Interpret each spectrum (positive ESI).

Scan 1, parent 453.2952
94.989 (3)
95.085 (4) = C7H11+
109.100 (4)
112.999 (73) = CH6O4P+
123.116 (2)
169.025 (100) = C4H10O5P+
170.029 (6)
187.035 (10) = C4H12O6P+
267.269 (3)
285.278 (4)
339.288 (9) = C21H39O3+ (loss of CH7O4P)
340.295 (3)
341.304 (92) = C21H41O3+ (loss of CH5O4P)
342.307 (17)
Assignment: Likely formula C22H45O7P ([M+H]+, ion C22H46O7P+). Class: Glycerophospholipids. Estimated probability 0.99. RT = 11.1 min.
Structure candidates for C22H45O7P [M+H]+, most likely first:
  CCCCCCCCCCCCCCCCCC(=O)OCC(O)COP(=O)(O)OC 53%
  CCCCCCCCCCCCCCCCCC(=O)OC(CO)COP(=O)(O)OC (in silico) 3%
  something else 44%

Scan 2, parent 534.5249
93.060 (8)
107.082 (7)
111.114 (6)
134.982 (5)
158.957 (5)
161.021 (6)
162.903 (5)
176.094 (5)
216.973 (7)
217.190 (6)
236.242 (8)
238.945 (5)
249.821 (6)
251.127 (5)
252.268 (25) = C17H34N+
255.048 (5)
256.265 (5)
257.269 (5)
264.270 (100)
265.275 (11)
278.283 (6) = C19H36N+
279.300 (5)
282.280 (40) = C18H36NO+
284.829 (6)
296.290 (5)
301.218 (5)
319.102 (6)
343.211 (6)
425.383 (6)
431.243 (8)
469.232 (10)
471.806 (5)
493.408 (5)
495.242 (5)
520.513 (11)
531.461 (8)
Assignment: Cer 18:1;O2/17:0, C35H69NO3, [M+H-H2O]+; ceramide by its class-specific fragments. Double-bond positions are not determined. RT = 13.9 min

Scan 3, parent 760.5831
93.050 (7)
110.069 (13)
115.088 (14)
120.082 (12)
129.101 (26)
136.076 (11) = C8H10NO+
141.101 (8)
148.055 (7)
155.083 (13)
159.089 (19)
184.071 (100) = C5H15NO4P+
185.078 (8)
186.124 (8)
195.107 (7)
197.124 (16)
211.142 (11)
212.096 (7)
217.084 (7)
224.133 (9)
225.099 (8)
237.133 (9)
255.145 (9)
274.160 (9) = C20H20N+
284.120 (15)
286.130 (10)
308.168 (8)
333.199 (9)
361.132 (7)
369.201 (9)
371.210 (7)
409.171 (7)
581.291 (8)
677.965 (9)
695.972 (17)
721.961 (9)
758.581 (11)
Assignment: Fragments are those of a phosphatidylcholine. Mass fits PC 34:1, C42H82NO8P, as [M+H]+. RT = 16.5 min

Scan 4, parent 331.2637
91.054 (32) = C7H7+
93.069 (32) = C7H9+
95.086 (20) = C7H11+
105.070 (67) = C8H9+
107.085 (46) = C8H11+
109.100 (41) = C8H13+
119.086 (72)
120.089 (29)
121.101 (41) = C9H13+
131.086 (35) = C10H11+
133.101 (100) = C10H13+ (loss of C12H22O2)
135.118 (24)
145.101 (32) = C11H13+ (loss of C11H22O2)
147.116 (86) = C11H15+ (loss of C11H20O2)
149.094 (16) = C10H13O+ (loss of C12H22O)
149.133 (39) = C11H17+ (loss of C11H18O2)
159.117 (23) = C12H15+ (loss of C10H20O2)
161.132 (45) = C12H17+ (loss of C10H18O2)
163.145 (18)
169.099 (16) = C13H13+ (loss of C9H22O2)
173.130 (35) = C13H17+ (loss of C9H18O2)
175.150 (37)
183.114 (23)
185.132 (17) = C14H17+ (loss of C8H18O2)
187.147 (28) = C14H19+ (loss of C8H16O2)
189.125 (21) = C13H17O+ (loss of C9H18O)
189.164 (31) = C14H21+ (loss of C8H14O2)
195.139 (21)
203.177 (39) = C15H23+ (loss of C7H12O2)
204.186 (21)
219.140 (15)
221.152 (23) = C14H21O2+ (loss of C8H14)
235.173 (15)
247.168 (36) = C16H23O2+ (loss of C6H12)
275.196 (19)
331.264 (71) = C22H35O2+ (precursor)
Assignment: The ion is C22H35O2+. Estimated probability 1.00. RT = 11.1 min

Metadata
Species: Homo sapiens
Instrument: maXis
Study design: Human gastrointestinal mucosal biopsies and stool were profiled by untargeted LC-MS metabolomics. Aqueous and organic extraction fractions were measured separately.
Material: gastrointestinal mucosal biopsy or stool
Method: aqueous extract, maXis
Study: Human dataset
Repository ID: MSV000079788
